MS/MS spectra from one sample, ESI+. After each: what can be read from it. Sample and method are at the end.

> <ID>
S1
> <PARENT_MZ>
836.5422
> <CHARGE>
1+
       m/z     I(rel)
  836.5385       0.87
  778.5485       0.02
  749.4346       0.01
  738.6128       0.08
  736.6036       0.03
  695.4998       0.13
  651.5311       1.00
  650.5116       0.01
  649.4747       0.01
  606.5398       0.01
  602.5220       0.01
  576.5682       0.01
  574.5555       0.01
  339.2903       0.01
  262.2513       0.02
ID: [M+H]+ of PS 40:6, C46H78NO10P (rule-based lipid annotation). Only the total of carbons and double bonds is known. Elutes at 342 s.
Fragment ions: m/z 695.4998 C40H72O7P+; m/z 836.5385 precursor

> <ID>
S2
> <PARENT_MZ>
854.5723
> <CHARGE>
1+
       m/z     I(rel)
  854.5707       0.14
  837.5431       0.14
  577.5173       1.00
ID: Ion C43H85NO13P+, likely [M+NH4]+ of C43H81O13P; structure open. Class: Glycerophospholipids. Elutes at 342 s.
Fragment ions: m/z 577.5173 C37H69O4+; m/z 854.5707 precursor

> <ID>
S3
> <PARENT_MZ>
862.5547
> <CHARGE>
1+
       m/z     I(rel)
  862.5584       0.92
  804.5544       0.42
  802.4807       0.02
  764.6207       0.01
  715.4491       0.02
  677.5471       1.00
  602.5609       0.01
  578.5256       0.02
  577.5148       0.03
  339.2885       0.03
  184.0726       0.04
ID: Lipid: PS 42:7 (C48H80NO10P, [M+H]+). Elutes at 344 s.
Fragment ions: m/z 804.5544 C46H79NO8P+ (loss of C2H2O2); m/z 862.5584 precursor

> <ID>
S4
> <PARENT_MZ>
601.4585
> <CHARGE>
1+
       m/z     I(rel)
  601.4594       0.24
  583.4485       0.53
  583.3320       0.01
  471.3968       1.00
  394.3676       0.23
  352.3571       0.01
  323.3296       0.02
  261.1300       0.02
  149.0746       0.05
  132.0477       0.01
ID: Ion C33H65N2O5S+, likely [M+H]+ of C33H64N2O5S; structure open. Class: Fatty Acyls. Elutes at 351 s.
Fragment ions: m/z 149.0746 C5H13N2OS+; m/z 394.3676 C25H48NO2+; m/z 583.4485 C33H63N2O4S+ (loss of H2O); m/z 601.4594 precursor
Possible structures for C33H64N2O5S [M+H]+ (probability): 19% CCCCCCCCCCCCCCCCCCCCCC(=O)SCCNC(=O)CCNC(=O)C(O)C(C)(C)CO (in silico); 81% other

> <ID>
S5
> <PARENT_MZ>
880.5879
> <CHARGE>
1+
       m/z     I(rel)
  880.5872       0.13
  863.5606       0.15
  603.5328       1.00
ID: Ion C45H87NO13P+, likely [M+NH4]+ of C45H83O13P; structure open. Elutes at 353 s.
Fragment ions: m/z 863.5606 C45H84O13P+ (loss of NH3); m/z 880.5872 precursor

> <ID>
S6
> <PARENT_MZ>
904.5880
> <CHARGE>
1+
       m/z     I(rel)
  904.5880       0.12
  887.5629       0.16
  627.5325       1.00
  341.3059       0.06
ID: Ion C47H87NO13P+, likely [M+NH4]+ of C47H83O13P; structure open. Class: Glycerophospholipids. Elutes at 355 s.
Fragment ions: m/z 341.3059 C21H41O3+; m/z 887.5629 C47H84O13P+ (loss of NH3); m/z 904.5880 precursor

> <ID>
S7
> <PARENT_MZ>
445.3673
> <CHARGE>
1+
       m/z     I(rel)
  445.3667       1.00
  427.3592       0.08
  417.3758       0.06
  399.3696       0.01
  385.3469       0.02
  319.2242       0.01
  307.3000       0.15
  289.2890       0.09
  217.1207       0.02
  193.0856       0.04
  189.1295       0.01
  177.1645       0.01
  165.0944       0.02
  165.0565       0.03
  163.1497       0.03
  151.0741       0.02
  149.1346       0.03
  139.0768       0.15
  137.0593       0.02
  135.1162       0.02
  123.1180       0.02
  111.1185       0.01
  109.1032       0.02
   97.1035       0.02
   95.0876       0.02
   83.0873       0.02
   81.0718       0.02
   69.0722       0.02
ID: Ion formula C29H49O3+; adduct and structure open. Elutes at 356 s.
Fragment ions: m/z 123.1180 C9H15+; m/z 135.1162 C10H15+; m/z 137.0593 C8H9O2+; m/z 139.0768 C8H11O2+; m/z 163.1497 C12H19+; m/z 177.1645 C13H21+; m/z 193.0856 C11H13O3+; m/z 289.2890 C21H37+; m/z 307.3000 C21H39O+; m/z 385.3469 C27H45O+ (loss of C2H4O2); m/z 417.3758 C28H49O2+ (loss of CO); m/z 427.3592 C29H47O2+ (loss of H2O); m/z 445.3667 precursor

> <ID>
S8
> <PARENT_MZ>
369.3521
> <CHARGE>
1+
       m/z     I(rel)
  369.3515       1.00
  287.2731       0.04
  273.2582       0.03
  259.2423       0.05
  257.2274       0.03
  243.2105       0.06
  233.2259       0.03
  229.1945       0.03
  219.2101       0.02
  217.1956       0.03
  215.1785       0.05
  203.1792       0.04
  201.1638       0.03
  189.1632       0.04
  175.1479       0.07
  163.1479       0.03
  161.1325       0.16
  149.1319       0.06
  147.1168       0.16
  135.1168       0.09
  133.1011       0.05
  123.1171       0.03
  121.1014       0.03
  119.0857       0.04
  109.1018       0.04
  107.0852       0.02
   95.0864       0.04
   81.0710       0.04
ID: Ion formula C27H45+; adduct and structure open. Class: Steroids and steroid derivatives. Elutes at 364 s.
Fragment ions: m/z 81.0710 C6H9+; m/z 95.0864 C7H11+; m/z 107.0852 C8H11+; m/z 109.1018 C8H13+; m/z 119.0857 C9H11+; m/z 121.1014 C9H13+; m/z 123.1171 C9H15+; m/z 133.1011 C10H13+; m/z 135.1168 C10H15+; m/z 147.1168 C11H15+; m/z 149.1319 C11H17+; m/z 161.1325 C12H17+; m/z 163.1479 C12H19+; m/z 175.1479 C13H19+; m/z 189.1632 C14H21+; m/z 201.1638 C15H21+; m/z 203.1792 C15H23+; m/z 215.1785 C16H23+; m/z 217.1956 C16H25+; m/z 219.2101 C16H27+; m/z 229.1945 C17H25+; m/z 233.2259 C17H29+; m/z 243.2105 C18H27+; m/z 257.2274 C19H29+; m/z 259.2423 C19H31+; m/z 273.2582 C20H33+ (loss of C7H12); m/z 287.2731 C21H35+ (loss of C6H10); m/z 369.3515 precursor

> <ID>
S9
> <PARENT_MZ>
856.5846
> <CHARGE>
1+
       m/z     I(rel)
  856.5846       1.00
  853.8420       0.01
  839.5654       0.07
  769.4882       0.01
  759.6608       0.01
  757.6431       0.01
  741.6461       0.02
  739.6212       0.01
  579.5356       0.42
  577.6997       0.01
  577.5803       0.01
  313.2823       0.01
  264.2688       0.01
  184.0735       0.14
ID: Precursor ion composition C43H87NO13P+; no structure assigned. Elutes at 368 s.
Fragment ions: m/z 184.0735 C5H15NO4P+; m/z 579.5356 C37H71O4+; m/z 839.5654 C43H84O13P+ (loss of NH3); m/z 856.5846 precursor

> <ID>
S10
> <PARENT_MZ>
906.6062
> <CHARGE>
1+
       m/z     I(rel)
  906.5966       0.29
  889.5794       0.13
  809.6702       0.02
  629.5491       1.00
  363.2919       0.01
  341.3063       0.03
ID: Level 3: PI 38:3 | C47H85O13P | [M+NH4]+. Elutes at 368 s.
Fragment ions: m/z 629.5491 C41H73O4+; m/z 889.5794 C47H86O13P+ (loss of NH3)

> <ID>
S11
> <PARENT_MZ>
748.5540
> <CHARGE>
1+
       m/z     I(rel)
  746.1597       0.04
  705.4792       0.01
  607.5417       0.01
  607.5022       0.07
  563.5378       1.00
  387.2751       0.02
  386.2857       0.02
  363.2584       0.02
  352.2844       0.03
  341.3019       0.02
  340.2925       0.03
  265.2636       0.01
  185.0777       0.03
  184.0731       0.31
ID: Ion C40H79NO9P+, likely [M+H]+ of C40H78NO9P; structure open. Elutes at 369 s.
Fragment ions: m/z 184.0731 C5H15NO4P+; m/z 563.5378 C37H71O3+

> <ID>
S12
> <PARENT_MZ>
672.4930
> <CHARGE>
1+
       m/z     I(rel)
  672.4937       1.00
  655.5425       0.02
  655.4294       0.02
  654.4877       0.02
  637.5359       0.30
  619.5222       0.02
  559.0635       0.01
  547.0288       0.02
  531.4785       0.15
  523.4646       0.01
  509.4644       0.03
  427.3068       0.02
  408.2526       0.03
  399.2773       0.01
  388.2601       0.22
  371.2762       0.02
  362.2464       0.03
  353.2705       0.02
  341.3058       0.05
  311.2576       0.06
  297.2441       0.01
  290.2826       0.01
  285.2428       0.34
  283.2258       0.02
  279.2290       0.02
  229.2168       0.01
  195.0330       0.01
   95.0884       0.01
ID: Ion C37H71NO7P+, likely [M+H]+ of C37H70NO7P; structure open. Class: Glycerophospholipids. Elutes at 372 s.
Fragment ions: m/z 283.2258 C17H31O3+; m/z 285.2428 C17H33O3+; m/z 297.2441 C18H33O3+; m/z 311.2576 C19H35O3+; m/z 341.3058 C21H41O3+; m/z 353.2705 C21H37O4+; m/z 388.2601 C20H39NO4P+; m/z 408.2526 C19H39NO6P+; m/z 531.4785 C35H63O3+; m/z 654.4877 C37H69NO6P+ (loss of H2O); m/z 672.4937 precursor

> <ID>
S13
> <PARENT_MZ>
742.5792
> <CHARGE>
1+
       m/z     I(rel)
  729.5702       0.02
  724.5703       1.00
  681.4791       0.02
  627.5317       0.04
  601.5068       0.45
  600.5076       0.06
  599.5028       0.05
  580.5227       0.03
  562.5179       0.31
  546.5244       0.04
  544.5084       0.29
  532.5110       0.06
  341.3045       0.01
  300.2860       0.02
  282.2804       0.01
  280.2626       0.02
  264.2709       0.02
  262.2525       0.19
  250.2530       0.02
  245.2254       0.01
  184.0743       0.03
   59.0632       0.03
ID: Ion C42H80NO9+, likely [M+H]+ of C42H79NO9; structure open. Elutes at 373 s.
Fragment ions: m/z 262.2525 C18H32N+; m/z 532.5110 C35H66NO2+; m/z 544.5084 C36H66NO2+; m/z 546.5244 C36H68NO2+; m/z 562.5179 C36H68NO3+; m/z 599.5028 C39H67O4+; m/z 601.5068 C35H69O7+; m/z 724.5703 C42H78NO8+ (loss of H2O)

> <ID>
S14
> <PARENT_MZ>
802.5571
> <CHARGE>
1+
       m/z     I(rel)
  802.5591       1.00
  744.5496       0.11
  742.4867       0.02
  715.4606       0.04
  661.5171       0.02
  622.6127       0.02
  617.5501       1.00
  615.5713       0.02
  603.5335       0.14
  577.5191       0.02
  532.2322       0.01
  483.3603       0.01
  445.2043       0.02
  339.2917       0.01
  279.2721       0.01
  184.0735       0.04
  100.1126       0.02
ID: PS 37:2, C43H80NO10P, [M+H]+; phosphatidylserine by its class-specific fragments. Elutes at 374 s.
Fragment ions: m/z 603.5335 C39H71O4+; m/z 617.5501 C40H73O4+; m/z 744.5496 C41H79NO8P+ (loss of C2H2O2); m/z 802.5591 precursor

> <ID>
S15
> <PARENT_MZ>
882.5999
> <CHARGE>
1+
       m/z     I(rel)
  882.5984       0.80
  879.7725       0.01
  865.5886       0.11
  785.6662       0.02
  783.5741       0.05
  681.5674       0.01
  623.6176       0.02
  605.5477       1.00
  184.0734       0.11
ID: Fragments are those of a phosphatidylinositol. Mass fits PI 36:1, C45H85O13P, as [M+NH4]+. Only the total of carbons and double bonds is known. Elutes at 380 s.
Fragment ions: m/z 783.5741 C41H84O11P+ (loss of C4H5NO2); m/z 865.5886 C45H86O13P+ (loss of NH3); m/z 882.5984 precursor

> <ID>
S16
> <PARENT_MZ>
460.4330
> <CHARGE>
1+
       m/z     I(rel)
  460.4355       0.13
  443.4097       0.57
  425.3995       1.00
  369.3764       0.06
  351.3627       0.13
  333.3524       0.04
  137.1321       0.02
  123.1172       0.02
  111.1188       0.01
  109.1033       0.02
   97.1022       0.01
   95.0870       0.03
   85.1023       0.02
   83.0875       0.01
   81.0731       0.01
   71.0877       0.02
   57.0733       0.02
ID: Ion C27H58NO4+, likely [M+NH4]+ of C27H54O4; structure open. Class: Glycerolipids. Elutes at 385 s.
Fragment ions: m/z 333.3524 C24H45+; m/z 351.3627 C24H47O+; m/z 369.3764 C24H49O2+ (loss of C3H9NO2); m/z 425.3995 C27H53O3+ (loss of H2O + NH3); m/z 443.4097 C27H55O4+ (loss of NH3); m/z 460.4355 precursor

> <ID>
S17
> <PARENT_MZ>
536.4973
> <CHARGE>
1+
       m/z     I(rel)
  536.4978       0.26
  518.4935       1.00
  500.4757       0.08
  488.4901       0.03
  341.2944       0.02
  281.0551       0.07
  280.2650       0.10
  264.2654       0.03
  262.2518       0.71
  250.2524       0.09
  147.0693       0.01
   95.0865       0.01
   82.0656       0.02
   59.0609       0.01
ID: Ion C34H66NO3+, likely [M+H]+ of C34H65NO3; structure open. Class: Sphingolipids. Elutes at 387 s.
Fragment ions: m/z 250.2524 C17H32N+; m/z 262.2518 C18H32N+; m/z 280.2650 C18H34NO+; m/z 518.4935 C34H64NO2+ (loss of H2O)

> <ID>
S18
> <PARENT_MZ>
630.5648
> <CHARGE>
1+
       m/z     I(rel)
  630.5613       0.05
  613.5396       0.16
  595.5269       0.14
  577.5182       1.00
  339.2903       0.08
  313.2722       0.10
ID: Ion formula C37H76NO6+; adduct and structure open. Elutes at 387 s.
Fragment ions: m/z 313.2722 C19H37O3+; m/z 339.2903 C21H39O3+; m/z 577.5182 C37H69O4+ (loss of 2 H2O + NH3); m/z 595.5269 C37H71O5+ (loss of H2O + NH3); m/z 613.5396 C37H73O6+ (loss of NH3); m/z 630.5613 precursor

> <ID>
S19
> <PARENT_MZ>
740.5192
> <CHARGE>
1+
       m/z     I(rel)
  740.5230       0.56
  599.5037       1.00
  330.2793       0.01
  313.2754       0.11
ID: Ion formula C41H75NO8P+; adduct and structure open. Class: Glycerophospholipids. Elutes at 390 s.
Fragment ions: m/z 313.2754 C19H37O3+; m/z 599.5037 C39H67O4+; m/z 740.5230 precursor

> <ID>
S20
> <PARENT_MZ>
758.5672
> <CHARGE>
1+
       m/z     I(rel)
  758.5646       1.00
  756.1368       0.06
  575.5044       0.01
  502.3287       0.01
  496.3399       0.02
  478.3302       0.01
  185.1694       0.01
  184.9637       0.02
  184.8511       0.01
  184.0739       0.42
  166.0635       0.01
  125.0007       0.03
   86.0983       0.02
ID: [M+H]+ of PC 34:2, C42H80NO8P (rule-based lipid annotation). Elutes at 391 s.
Fragment ions: m/z 125.0007 C2H6O4P+; m/z 184.0739 C5H15NO4P+; m/z 496.3399 C24H51NO7P+; m/z 758.5646 precursor

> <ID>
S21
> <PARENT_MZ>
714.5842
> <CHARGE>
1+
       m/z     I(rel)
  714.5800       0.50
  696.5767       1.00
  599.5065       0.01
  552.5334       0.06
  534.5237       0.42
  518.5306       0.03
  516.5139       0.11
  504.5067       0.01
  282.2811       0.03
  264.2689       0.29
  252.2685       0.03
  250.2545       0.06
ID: Tentative: HexCer 18:1;O2/17:0 (C41H79NO8, [M+H]+). Class: hexosylceramide. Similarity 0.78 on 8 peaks. Elutes at 392 s.
Fragment ions: m/z 252.2685 C17H34N+; m/z 264.2689 C18H34N+; m/z 282.2811 C18H36NO+; m/z 516.5139 C35H66NO+; m/z 518.5306 C35H68NO+; m/z 534.5237 C35H68NO2+; m/z 696.5767 C41H78NO7+ (loss of H2O)

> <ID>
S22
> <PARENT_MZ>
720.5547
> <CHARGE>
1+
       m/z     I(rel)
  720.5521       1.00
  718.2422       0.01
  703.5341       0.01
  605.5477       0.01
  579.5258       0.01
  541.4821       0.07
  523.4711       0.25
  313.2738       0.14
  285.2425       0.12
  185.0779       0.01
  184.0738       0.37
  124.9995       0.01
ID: phosphatidylcholine; PC 31:0; C39H78NO8P; [M+H]+. Sum composition; the individual chains are not resolved. Elutes at 393 s.
Fragment ions: m/z 184.0738 C5H15NO4P+; m/z 285.2425 C17H33O3+; m/z 313.2738 C19H37O3+; m/z 523.4711 C33H63O4+; m/z 541.4821 C33H65O5+; m/z 720.5521 precursor

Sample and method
Sample origin: Mus musculus
Treatment: control diet
Material: sciatic nerve
Time: 36 weeks of age
Strain: BL6 (C57BL/6J)
Method: QTOF positive mode
Genotype: db/+ heterozygote
Study: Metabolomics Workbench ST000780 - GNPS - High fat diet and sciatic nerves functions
